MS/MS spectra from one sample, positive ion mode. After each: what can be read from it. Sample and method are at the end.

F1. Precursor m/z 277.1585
# intense, > 40 %
86.097 [C5H12N+], 164.074 [C6H14NO2S+]
# moderate, 10–40 %
104.053 [C4H10NS+], 120.081 [C8H10N+], 147.048 [C6H11O2S+], 166.086 [C9H12NO2+], 260.128, 277.155
# faint, ≤ 10 %
84.045 [C4H6NO+], 169.134 [C9H17N2O+], 204.138, 217.139, 231.115, 259.143
Identity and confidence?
Ion C12H25N2O3S+, likely [M+H]+ of C12H24N2O3S; structure open. Likely class: Carboxylic acids and derivatives. Eluted at 248 s.
Ranked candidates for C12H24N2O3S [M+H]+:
  COC(=O)C(CCSC)NC(=O)C(N)CC(C)C (in silico): 0.12
  none of these: 0.88

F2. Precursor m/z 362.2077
# intense, > 40 %
86.097 [C5H12N+], 120.081 [C8H10N+], 155.118 [C8H15N2O+], 203.121, 215.139 [C10H19N2O3+], 263.139 [C14H19N2O3+ (C5H9NO lost)]
# moderate, 10–40 %
84.081 [C5H10N+], 104.053, 116.071 [C5H10NO2+], 129.103 [C6H13N2O+], 169.134 [C9H17N2O+], 172.116, 197.129 [C10H17N2O2+], 217.137
Annotation?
Ion C19H28N3O4+, likely [M+H]+ of C19H27N3O4; structure open. Eluted at 249 s.
Ranked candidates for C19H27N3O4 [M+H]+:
  Val-Pro-Phe, CC(C)C(N)C(=O)N1CCCC1C(=O)NC(Cc1ccccc1)C(=O)O: 0.49
  Val-Phe-Pro, CC(C)C(N)C(=O)NC(Cc1ccccc1)C(=O)N1CCCC1C(=O)O: 0.04
  Phe-Pro-Val, CC(C)C(NC(=O)C1CCCN1C(=O)C(N)Cc1ccccc1)C(=O)O: 0.04
  none of these: 0.43

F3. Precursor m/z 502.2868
# intense, > 40 %
86.097 [C5H12N+]
# moderate, 10–40 %
84.045 [C4H6NO+], 245.186 [C12H25N2O3+], 258.108 [C10H16N3O5+]
# faint, ≤ 10 %
84.081 [C5H10N+], 129.066 [C5H9N2O2+], 129.102 [C6H13N2O+], 143.118 [C7H15N2O+], 157.134 [C8H17N2O+], 185.165 [C10H21N2O+], 201.123 [C9H17N2O3+], 215.139 [C10H19N2O3+], 353.182 [C16H25N4O5+], 371.192 [C16H27N4O6+]
Which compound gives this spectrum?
Ion C22H40N5O8+, likely [M+H]+ of C22H39N5O8; structure open. Eluted at 249 s.

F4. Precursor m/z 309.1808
# intense, > 40 %
86.097 [C5H12N+], 196.097 [C10H14NO3+]
# moderate, 10–40 %
120.081 [C8H10N+], 136.076 [C8H10NO+], 137.060 [C8H9O2+], 179.070 [C10H11O3+], 309.180 [C16H25N2O4+ (precursor)]
# faint, ≤ 10 %
84.081 [C5H10N+], 119.049 [C8H7O+], 124.076, 129.102 [C6H13N2O+], 147.044 [C9H7O2+], 180.102, 291.129
Which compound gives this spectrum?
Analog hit: Ile-Tyr | CCC(C)C(N)C(=O)NC(Cc1ccc(O)cc1)C(=O)O | [M+H]+ | delta +14.0157 | +CH2. (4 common, 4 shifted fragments) Formula C16H24N2O4, [M+H]+. The link is tentative. Eluted at 249 s.

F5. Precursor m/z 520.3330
# intense, > 40 %
89.060 [C4H9O2+], 133.086
# moderate, 10–40 %
86.097, 177.112 [C8H17O4+]
# faint, ≤ 10 %
84.081, 87.045 [C4H7O2+], 120.081, 129.103, 503.307 [C22H47O12+ (NH3 lost)]
Annotation?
Ion formula C22H50NO12+; adduct and structure open. Eluted at 250 s.

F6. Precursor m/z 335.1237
# intense, > 40 %
125.060 [C7H9O2+], 142.086 [C7H12NO2+]
# moderate, 10–40 %
97.065 [C6H9O+], 281.092 [C16H13N2O3+ (3 H2O lost)], 299.102 [C16H15N2O4+ (2 H2O lost)]
# faint, ≤ 10 %
79.055 [C6H7+], 81.071 [C6H9+], 86.097 [C5H12N+], 120.081 [C8H10N+], 176.034 [C9H6NO3+], 194.045 [C9H8NO4+], 253.098 [C15H13N2O2+ (CH6O4 lost)], 271.107, 317.111
What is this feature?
Tentative composition C16H19N2O6+. Eluted at 250 s.

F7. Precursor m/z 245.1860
# intense, > 40 %
86.097 [C5H12N+], 146.118 [C7H16NO2+ (C5H9NO lost)]
# moderate, 10–40 %
245.187 [C12H25N2O3+ (precursor)]
# faint, ≤ 10 %
185.165 [C10H21N2O+ (C2H4O2 lost)]
Annotation?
Ion C12H25N2O3+, likely [M+H]+ of C12H24N2O3; structure open. Likely class: Carboxylic acids and derivatives. Eluted at 253 s.
Ranked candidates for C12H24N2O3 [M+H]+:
  COC(=O)C(CC(C)C)NC(=O)C(N)C(C)C: 0.12
  none of these: 0.88

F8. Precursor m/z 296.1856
# intense, > 40 %
91.055 [C7H7+], 228.139 [C15H18NO+ (CH8O3 lost)], 260.165 [C16H22NO2+ (2 H2O lost)], 278.175 [C16H24NO3+ (H2O lost)], 296.186 [C16H26NO4+ (precursor)]
# moderate, 10–40 %
86.097 [C5H12N+], 105.070 [C8H9+], 120.081 [C8H10N+], 133.065 [C9H9O+], 150.091 [C9H12NO+], 169.101 [C13H13+], 183.117 [C14H15+], 211.112 [C15H15O+ (CH11NO3 lost)], 264.160 [C15H22NO3+ (CH4O lost)]
Which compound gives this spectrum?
Ion formula C16H26NO4+; adduct and structure open. Eluted at 254 s.

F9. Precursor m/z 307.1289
# intense, > 40 %
307.129 [C15H19N2O5+ (precursor)]
# moderate, 10–40 %
205.098 [C11H13N2O2+], 243.114 [C14H15N2O2+ (CH2O2 + H2O lost)], 261.124 [C14H17N2O3+ (CH2O2 lost)], 275.103 [C14H15N2O4+ (CH4O lost)], 279.134 [C14H19N2O4+ (CO lost)]
# faint, ≤ 10 %
86.097 [C5H12N+], 158.027, 184.006, 196.097 [C10H14NO3+], 246.113 [C14H16NO3+ (CH3NO2 lost)], 247.109 [C13H15N2O3+ (C2H4O2 lost)], 261.160, 289.117
Best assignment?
Ion C15H19N2O5+, likely [M+H]+ of C15H18N2O5; structure open. Eluted at 257 s.

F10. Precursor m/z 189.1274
# intense, > 40 %
105.070 [C8H9+ (C5H8O lost)], 119.086 [C9H11+ (C4H6O lost)], 128.062 [C10H8+•], 129.070 [C10H9+ (C3H8O lost)], 131.086, 141.070 [C11H9+ (C2H8O lost)], 143.086 [C11H11+ (C2H6O lost)], 144.093 [C11H12+•], 156.093 [C12H12+•], 159.117 [C12H15+ (CH2O lost)], 189.127 [C13H17O+ (precursor)]
# moderate, 10–40 %
91.055 [C7H7+ (C6H10O lost)], 117.070 [C9H9+ (C4H8O lost)], 142.078 [C11H10+•]
Identity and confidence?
Ion formula C13H17O+; adduct and structure open. Eluted at 258 s.

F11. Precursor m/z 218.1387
# intense, > 40 %
155.107 [C9H15O2+ (CH5NO2 lost)]
# moderate, 10–40 %
95.086 [C7H11+], 97.065 [C6H9O+], 113.096 [C7H13O+], 201.112 [C10H17O4+ (NH3 lost)]
# faint, ≤ 10 %
115.076 [C6H11O2+], 143.070 [C7H11O3+ (C3H9NO lost)]
Annotation?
Ion formula C10H20NO4+; adduct and structure open. Eluted at 259 s.

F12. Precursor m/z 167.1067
# intense, > 40 %
84.960, 107.086 [C8H11+ (C2H4O2 lost)], 109.065 [C7H9O+ (C3H6O lost)], 121.101, 131.086, 149.096 [C10H13O+ (H2O lost)], 167.107 [C10H15O2+ (precursor)]
# moderate, 10–40 %
79.055 [C6H7+ (C4H8O2 lost)], 81.071 [C6H9+ (C4H6O2 lost)], 91.055 [C7H7+ (C3H8O2 lost)], 93.070 [C7H9+ (C3H6O2 lost)], 95.050 [C6H7O+ (C4H8O lost)], 102.971, 152.058
What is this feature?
Ion formula C10H15O2+; adduct and structure open. Eluted at 260 s.

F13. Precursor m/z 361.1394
# intense, > 40 %
255.113 [C15H15N2O2+], 273.123 [C15H17N2O3+ (C3H4O3 lost)], 283.108 [C16H15N2O3+ (C2H6O3 lost)], 301.118 [C16H17N2O4+ (C2H4O2 lost)], 361.136 [C18H21N2O6+ (precursor)]
# moderate, 10–40 %
86.097 [C5H12N+], 120.081 [C8H10N+], 201.124, 202.127, 227.119 [C14H15N2O+], 315.133, 333.144 [C17H21N2O5+ (CO lost)], 343.126
# faint, ≤ 10 %
178.086 [C10H12NO2+]
Best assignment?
Ion C18H21N2O6+, likely [M+H]+ of C18H20N2O6; structure open. Eluted at 261 s.
Ranked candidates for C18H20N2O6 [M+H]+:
  CC1=C(CCC(=O)O)C(=Cc2[nH]c(C=O)c(C)c2CCC(=O)O)NC1=O (in silico): 0.09
  Cc1c(-c2[nH]c(C=O)c(CCC(=O)O)c2C)[nH]c(C=O)c1CCC(=O)O (in silico): 0.03
  Cc1c(C=O)[nH]c(-c2[nH]c(C=O)c(C)c2CCC(=O)O)c1CCC(=O)O (in silico): 0.03
  none of these: 0.85

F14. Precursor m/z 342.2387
# intense, > 40 %
86.097 [C5H12N+], 229.155 [C11H21N2O3+]
# moderate, 10–40 %
130.086 [C6H12NO2+], 158.073 [C11H10O+•], 159.081 [C11H11O+], 183.149 [C10H19N2O+], 211.144 [C11H19N2O2+], 282.996, 307.118, 342.239 [C17H32N3O4+ (precursor)]
# faint, ≤ 10 %
84.081 [C5H10N+], 120.081 [C8H10N+], 198.975, 325.129
What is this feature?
Ion C17H32N3O4+, likely [M+H]+ of C17H31N3O4; structure open. Likely class: Carboxylic acids and derivatives. Eluted at 262 s.
Ranked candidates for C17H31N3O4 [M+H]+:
  diprotin A, CCC(C)C(N)C(=O)N1CCCC1C(=O)NC(C(=O)O)C(C)CC: 0.22
  Leu-Pro-Ile, CCC(C)C(NC(=O)C1CCCN1C(=O)C(N)CC(C)C)C(=O)O: 0.07
  Ile-Pro-Leu, CCC(C)C(N)C(=O)N1CCCC1C(=O)NC(CC(C)C)C(=O)O: 0.05
  none of these: 0.66

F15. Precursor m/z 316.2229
# intense, > 40 %
86.097 [C5H12N+], 157.134 [C8H17N2O+]
# moderate, 10–40 %
132.102 [C6H14NO2+], 185.129 [C9H17N2O2+]
# faint, ≤ 10 %
203.139 [C9H19N2O3+], 263.127, 281.138, 316.222 [C15H30N3O4+ (precursor)]
Best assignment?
Ion C15H30N3O4+, likely [M+H]+ of C15H29N3O4; structure open. Eluted at 262 s.
Ranked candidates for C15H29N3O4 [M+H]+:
  Leu-Ala-Leu, CC(C)CC(N)C(=O)NC(C)C(=O)NC(CC(C)C)C(=O)O: 0.13
  none of these: 0.87

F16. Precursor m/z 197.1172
# intense, > 40 %
107.086 [C8H11+ (C3H6O3 lost)], 133.101, 135.117 [C10H15+ (CH2O3 lost)], 179.107 [C11H15O2+ (H2O lost)], 197.117 [C11H17O3+ (precursor)]
# moderate, 10–40 %
93.070 [C7H9+], 105.070 [C8H9+ (C3H8O3 lost)], 137.060 [C8H9O2+ (C3H8O lost)], 137.096 [C9H13O+ (C2H4O2 lost)], 161.096 [C11H13O+ (2 H2O lost)]
# faint, ≤ 10 %
109.065 [C7H9O+ (C4H8O2 lost)], 109.102 [C8H13+ (C3H4O3 lost)], 119.086 [C9H11+ (C2H6O3 lost)], 151.112 [C10H15O+ (CH2O2 lost)]
Identity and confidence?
Loliolide, C11H16O3, [M+H]+, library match (level 2). SMILES CC1(C)CC(O)CC2(C)OC(=O)C=C12. Eluted at 262 s.

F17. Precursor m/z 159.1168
# intense, > 40 %
159.117 [C12H15+ (precursor)]
# moderate, 10–40 %
131.086, 144.093 [C11H12+•]
# faint, ≤ 10 %
81.071 [C6H9+ (C6H6 lost)], 91.055 [C7H7+ (C5H8 lost)], 95.086 [C7H11+ (C5H4 lost)], 105.070 [C8H9+ (C4H6 lost)], 113.096, 117.070 [C9H9+ (C3H6 lost)], 119.086 [C9H11+ (C3H4 lost)], 128.951, 129.070 [C10H9+ (C2H6 lost)], 130.078, 157.101
What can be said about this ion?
Ion formula C12H15+; adduct and structure open. Eluted at 263 s.

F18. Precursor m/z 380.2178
# intense, > 40 %
86.097 [C5H12N+], 187.144 [C9H19N2O2+]
# moderate, 10–40 %
101.071 [C4H9N2O+], 120.081 [C8H10N+], 142.123 [C8H16NO+], 185.165 [C10H21N2O+], 215.139 [C10H19N2O3+]
# faint, ≤ 10 %
84.045 [C4H6NO+], 84.081 [C5H10N+], 129.102 [C6H13N2O+], 143.118 [C7H15N2O+], 166.086 [C9H12NO2+], 221.129 [C12H17N2O2+], 267.134 [C13H19N2O4+]
What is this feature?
Ion C19H30N3O5+, likely [M+H]+ of C19H29N3O5; structure open. Eluted at 263 s.

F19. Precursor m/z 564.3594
# intense, > 40 %
89.060 [C4H9O2+], 133.086
# moderate, 10–40 %
86.097, 87.045 [C4H7O2+], 120.081, 177.112 [C8H17O4+]
# faint, ≤ 10 %
84.081, 129.103, 143.118, 185.165, 233.165, 547.334 [C24H51O13+ (NH3 lost)]
What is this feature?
Ion formula C24H54NO13+; adduct and structure open. Eluted at 264 s.

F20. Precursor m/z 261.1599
# intense, > 40 %
229.134 [C14H17N2O+ (CH4O lost)], 261.160 [C15H21N2O2+ (precursor)]
# moderate, 10–40 %
86.097 [C5H12N+], 120.081 [C8H10N+], 147.117 [C11H15+], 159.117 [C12H15+], 164.144 [C11H18N+ (C4H3NO2 lost)], 202.123 [C13H16NO+ (C2H5NO lost)], 218.154 [C14H20NO+ (HNCO lost)], 233.165 [C14H21N2O+ (CO lost)]
# faint, ≤ 10 %
119.086 [C9H11+], 129.102 [C6H13N2O+], 145.101, 201.127 [C14H17O+ (CH4N2O lost)]
Annotation?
Ion formula C15H21N2O2+; adduct and structure open. Eluted at 267 s.

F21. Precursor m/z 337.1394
# intense, > 40 %
105.070 [C8H9+], 188.107 [C12H14NO+]
# moderate, 10–40 %
84.045 [C4H6NO+], 86.097 [C5H12N+], 120.081 [C8H10N+], 122.097 [C8H12N+], 130.050 [C5H8NO3+], 143.118 [C7H15N2O+], 144.122
# faint, ≤ 10 %
121.084, 198.040 [C8H8NO5+], 205.134 [C12H17N2O+], 233.129 [C13H17N2O2+], 291.134 [C15H19N2O4+ (CH2O2 lost)]
Which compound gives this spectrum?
Ion C16H21N2O6+, likely [M+H]+ of C16H20N2O6; structure open. Eluted at 273 s.
Ranked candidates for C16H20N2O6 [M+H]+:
  O=C(O)CC(=O)NC(CCC(=O)NCCc1ccccc1)C(=O)O (in silico): 0.12
  none of these: 0.88

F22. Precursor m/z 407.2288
# intense, > 40 %
86.097 [C5H12N+], 120.081 [C8H10N+], 166.086 [C9H12NO2+], 196.145 [C10H18N3O+], 197.129 [C10H17N2O2+]
# moderate, 10–40 %
83.061 [C4H7N2+], 84.045 [C4H6NO+], 129.066 [C5H9N2O2+], 132.102 [C6H14NO2+], 214.155 [C10H20N3O2+], 224.140 [C11H18N3O2+], 230.130 [C13H16N3O+], 242.150 [C11H20N3O3+], 389.217
Annotation?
Ion C20H31N4O5+, likely [M+H]+ of C20H30N4O5; structure open. Likely class: Polypeptides. Eluted at 273 s.
Ranked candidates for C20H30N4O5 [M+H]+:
  Gln-Leu-Phe, CC(C)CC(NC(=O)C(N)CCC(N)=O)C(=O)NC(Cc1ccccc1)C(=O)O: 0.43
  Gln-Ile-Phe, CCC(C)C(NC(=O)C(N)CCC(N)=O)C(=O)NC(Cc1ccccc1)C(=O)O: 0.12
  none of these: 0.45

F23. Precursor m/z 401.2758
# intense, > 40 %
86.097 [C5H12N+]
# moderate, 10–40 %
129.102 [C6H13N2O+], 171.113 [C8H15N2O2+], 185.165 [C10H21N2O+], 213.160 [C11H21N2O2+]
# faint, ≤ 10 %
84.081 [C5H10N+], 132.102 [C6H14NO2+], 143.118 [C7H15N2O+], 157.097 [C7H13N2O2+], 189.124 [C8H17N2O3+], 199.181 [C11H23N2O+], 225.160 [C12H21N2O2+], 231.171 [C11H23N2O3+], 270.181 [C13H24N3O3+]
Identity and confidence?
Ion C19H37N4O5+, likely [M+H]+ of C19H36N4O5; structure open. Eluted at 274 s.

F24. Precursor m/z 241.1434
# intense, > 40 %
107.086 [C8H11+], 125.096 [C8H13O+], 167.070 [C9H11O3+ (C4H10O lost)], 205.122 [C13H17O2+ (2 H2O lost)], 223.108, 223.132 [C13H19O3+ (H2O lost)]
# moderate, 10–40 %
85.029 [C4H5O2+], 99.044 [C5H7O2+], 139.075 [C8H11O2+], 145.101, 149.060, 163.087, 183.102 [C10H15O3+ (C3H6O lost)], 241.143 [C13H21O4+ (precursor)]
What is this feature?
Ion C13H21O4+, likely [M+H]+ of C13H20O4; structure open. Eluted at 275 s.

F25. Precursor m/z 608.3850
# intense, > 40 %
89.060 [C4H9O2+], 133.086
# moderate, 10–40 %
86.097, 87.045 [C4H7O2+], 120.081, 129.102, 177.112 [C8H17O4+]
# faint, ≤ 10 %
84.045, 84.081, 104.107, 136.076, 201.124, 215.139, 591.360 [C26H55O14+ (NH3 lost)]
Identity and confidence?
Ion formula C26H58NO14+; adduct and structure open. Likely class: Organooxygen compounds. Eluted at 276 s.

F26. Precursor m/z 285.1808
# intense, > 40 %
88.076 [C4H10NO+], 170.118 [C9H16NO2+], 210.113 [C11H16NO3+ (C3H9NO lost)]
# moderate, 10–40 %
285.181 [C14H25N2O4+ (precursor)]
# faint, ≤ 10 %
86.097 [C5H12N+], 93.070 [C7H9+], 95.086 [C7H11+], 105.070 [C8H9+], 119.086 [C9H11+], 123.081 [C8H11O+], 196.133 [C11H18NO2+ (C3H7NO2 lost)], 253.097, 254.139 [C13H20NO4+ (CH5N lost)], 267.172
What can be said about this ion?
Tentative composition C14H25N2O4+. Eluted at 277 s.

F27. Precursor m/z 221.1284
# intense, > 40 %
137.107 [C8H13N2+ (C4H4O2 lost)], 161.107 [C10H13N2+ (C2H4O2 lost)], 179.118 [C10H15N2O+ (C2H2O lost)]
# faint, ≤ 10 %
221.131 [C12H17N2O2+ (precursor)]
Annotation?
Ion formula C12H17N2O2+; adduct and structure open. Likely class: Benzene and substituted derivatives. Eluted at 280 s.

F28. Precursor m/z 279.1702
# intense, > 40 %
120.081 [C8H10N+], 180.102 [C10H14NO2+ (C5H9NO lost)]
# moderate, 10–40 %
86.097 [C5H12N+]
# faint, ≤ 10 %
105.070 [C8H9+], 163.075 [C10H11O2+], 261.113
What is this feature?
Ion C15H23N2O3+, likely [M+H]+ of C15H22N2O3; structure open. Eluted at 280 s.

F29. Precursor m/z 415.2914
# intense, > 40 %
86.097 [C5H12N+]
# moderate, 10–40 %
143.118 [C7H15N2O+], 157.134 [C8H17N2O+], 171.113 [C8H15N2O2+], 185.129 [C9H17N2O2+], 185.165 [C10H21N2O+], 231.171 [C11H23N2O3+]
# faint, ≤ 10 %
132.102 [C6H14NO2+], 199.180 [C11H23N2O+], 203.139 [C9H19N2O3+], 213.160 [C11H21N2O2+], 239.176 [C13H23N2O2+], 245.186 [C12H25N2O3+], 284.196 [C14H26N3O3+]
What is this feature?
Ion C20H39N4O5+, likely [M+H]+ of C20H38N4O5; structure open. Eluted at 281 s.

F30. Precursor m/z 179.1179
# intense, > 40 %
137.107 [C8H13N2+ (C2H2O lost)], 161.107 [C10H13N2+ (H2O lost)]
# moderate, 10–40 %
133.101, 179.118 [C10H15N2O+ (precursor)]
# faint, ≤ 10 %
91.055 [C7H7+ (C3H8N2O lost)], 93.070 [C7H9+ (C3H6N2O lost)], 95.050 [C6H7O+ (C4H8N2 lost)], 105.070 [C8H9+ (C2H6N2O lost)], 119.086 [C9H11+ (CH4N2O lost)], 120.081 [C8H10N+ (C2H5NO lost)], 133.065 [C9H9O+ (CH6N2 lost)]
Identity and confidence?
Ion formula C10H15N2O+; adduct and structure open. Eluted at 282 s.

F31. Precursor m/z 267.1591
# intense, > 40 %
249.149 [C15H21O3+ (H2O lost)]
# moderate, 10–40 %
111.081 [C7H11O+], 119.086 [C9H11+], 127.076 [C7H11O2+], 203.143 [C14H19O+ (CH2O2 + H2O lost)], 231.138 [C15H19O2+ (2 H2O lost)], 267.159 [C15H23O4+ (precursor)]
# faint, ≤ 10 %
109.102 [C8H13+], 133.101, 135.117 [C10H15+], 165.091 [C10H13O2+], 189.127 [C13H17O+ (C2H6O3 lost)], 205.159 [C14H21O+ (CH2O3 lost)], 213.127 [C15H17O+ (3 H2O lost)]
Annotation?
Ion formula C15H23O4+; adduct and structure open. Likely class: Prenol lipids. Eluted at 283 s.

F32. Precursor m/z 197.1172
# intense, > 40 %
107.086 [C8H11+ (C3H6O3 lost)], 133.101, 135.117 [C10H15+ (CH2O3 lost)], 179.107 [C11H15O2+ (H2O lost)], 197.117 [C11H17O3+ (precursor)]
# moderate, 10–40 %
93.070 [C7H9+], 105.070 [C8H9+ (C3H8O3 lost)], 137.096 [C9H13O+ (C2H4O2 lost)], 151.112 [C10H15O+ (CH2O2 lost)], 161.096 [C11H13O+ (2 H2O lost)]
# faint, ≤ 10 %
91.055 [C7H7+], 109.102 [C8H13+ (C3H4O3 lost)], 119.086 [C9H11+ (C2H6O3 lost)], 137.060 [C8H9O2+ (C3H8O lost)]
What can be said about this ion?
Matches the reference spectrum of Loliolide. Formula C11H16O3, ion [M+H]+, structure CC1(C)CC(O)CC2(C)OC(=O)C=C12. Eluted at 284 s.

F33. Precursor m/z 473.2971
# intense, > 40 %
86.097 [C5H12N+]
# moderate, 10–40 %
120.081 [C8H10N+], 201.124 [C9H17N2O3+], 215.139 [C10H19N2O3+], 229.118 [C10H17N2O4+], 231.170 [C11H23N2O3+], 243.134 [C11H19N2O4+]
# faint, ≤ 10 %
84.045 [C4H6NO+], 102.055 [C4H8NO2+], 132.102 [C6H14NO2+], 185.165 [C10H21N2O+], 197.129 [C10H17N2O2+], 245.186 [C12H25N2O3+], 247.111
Identity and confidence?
Ion C22H41N4O7+, likely [M+H]+ of C22H40N4O7; structure open. Eluted at 285 s.

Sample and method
Source given for the study: environmental samples
Acquired on: Q Exactive
Study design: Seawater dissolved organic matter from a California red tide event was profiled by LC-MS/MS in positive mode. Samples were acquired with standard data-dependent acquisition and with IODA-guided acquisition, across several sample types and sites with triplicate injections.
Sample: method: DDA acquisition, positive mode; material: seawater dissolved organic matter
Project: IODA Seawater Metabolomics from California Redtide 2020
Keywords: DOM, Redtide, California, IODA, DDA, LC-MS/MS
